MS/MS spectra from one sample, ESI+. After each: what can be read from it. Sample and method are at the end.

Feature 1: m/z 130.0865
56.0502 <3> 84.0450 <53> [C4H6NO+ (C2H6O lost)] 84.0813 <100> [C5H10N+ (CH2O2 lost)] 85.0289 <3> 88.9084 <2>
97.0080 <7> 130.0864 <24> [C6H12NO2+ precursor]
Result: Ion formula C6H12NO2+; adduct and structure open. Possibly formed in the source. Eluted at 0.4 min.

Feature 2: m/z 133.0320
53.0394 <3> 57.0343 <5> [C3H5O+ (C2H4OS lost)] 58.9958 <10> [C2H3S+ (C3H6O2 lost)] 61.0114 <68> [C2H5S+ (C3H4O2 lost)] 70.0658 <8>
74.9905 <5> [C2H3OS+ (C3H6O lost)] 75.0269 <5> [C3H7S+ (C2H2O2 lost)] 77.0062 <5> [C2H5OS+ (C3H4O lost)] 85.0112 <8> [C4H5S+ (CH4O2 lost)] 85.0289 <12> [C4H5O2+ (CH4S lost)]
87.0268 <100> [C4H7S+ (CH2O2 lost)] 90.0554 <7> 91.0218 <3> 91.0589 <2> 105.0009 <6> [C3H5O2S+ (C2H4 lost)]
105.0373 <4> [C4H9OS+ (CO lost)] 115.0502 <4> 133.0319 <37> [C5H9O2S+ precursor]
Result: Ion C5H9O2S+, likely [M+H]+ of C5H8O2S; structure open. Eluted at 0.4 min.
Possible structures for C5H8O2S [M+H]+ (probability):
- 42% 3-methylsulfanyloxolan-2-one, CSC1CCOC1=O
- 58% none of these

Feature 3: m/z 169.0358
55.0298 <4> [C2H3N2+] 69.0089 <1> [C2HN2O+] 70.0406 <6> 96.0196 <3> [C3H2N3O+ (C2H3NO2 lost)] 98.0352 <8> [C3H4N3O+ (C2HNO2 lost)]
99.0192 <3> [C3H3N2O2+ (C2H2N2O lost)] 124.0143 <2> [C4H2N3O2+ (CH3NO lost)] 126.0299 <30> [C4H4N3O2+ (HNCO lost)] 141.0406 <32> [C4H5N4O2+ (CO lost)] 144.0403 <2>
152.0090 <10> 169.0355 <100> [C5H5N4O3+ precursor]
Result: C5H4N4O3, seen as [M+H]+. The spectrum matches Uric acid, O=c1[nH]c(=O)c2[nH]c(=O)[nH]c2[nH]1 (MSI level 2). Eluted at 0.4 min.

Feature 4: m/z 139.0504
68.0502 <2> [C4H6N+ (C2HNO2 lost)] 80.9484 <5> 93.0452 <24> [C5H5N2+ (CH2O2 lost)] 95.0608 <19> [C5H7N2+ (CO2 lost)] 97.0401 <2> [C4H5N2O+ (C2H2O lost)]
121.0398 <85> [C6H5N2O+ (H2O lost)] 139.0502 <100> [C6H7N2O2+ precursor]
Result: [M+H]+, C6H6N2O2, n1c[nH]c(C=CC(=O)O)c1, Urocanic acid [level 2] Isomers are not excluded. Eluted at 0.4 min.

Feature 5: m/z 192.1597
55.0550 <4> 56.0502 <4> 58.0659 <3> 59.0499 <16> [C3H7O+] 62.9825 <3>
70.0658 <4> 81.0705 <5> [C6H9+] 90.9037 <6> 98.0969 <51> [C6H12N+ (C3H10O3 lost)] 109.9034 <6>
114.0917 <5> [C6H12NO+ (C3H10O2 lost)] 116.1073 <14> [C6H14NO+ (C3H8O2 lost)] 146.0272 <6> 150.9363 <14> 156.1384 <21> [C9H18NO+ (2 H2O lost)]
168.9469 <21> 174.1490 <70> [C9H20NO2+ (H2O lost)] 192.1596 <100> [C9H22NO3+ precursor]
Result: Formula C9H21NO3, ion [M+H]+. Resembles Triisopropanolamine (CC(O)CN(CC(C)O)CC(C)O) but not peak for peak; possibly an isomer. Eluted at 0.4 min.

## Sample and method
Mass spectrometer: Q Exactive
This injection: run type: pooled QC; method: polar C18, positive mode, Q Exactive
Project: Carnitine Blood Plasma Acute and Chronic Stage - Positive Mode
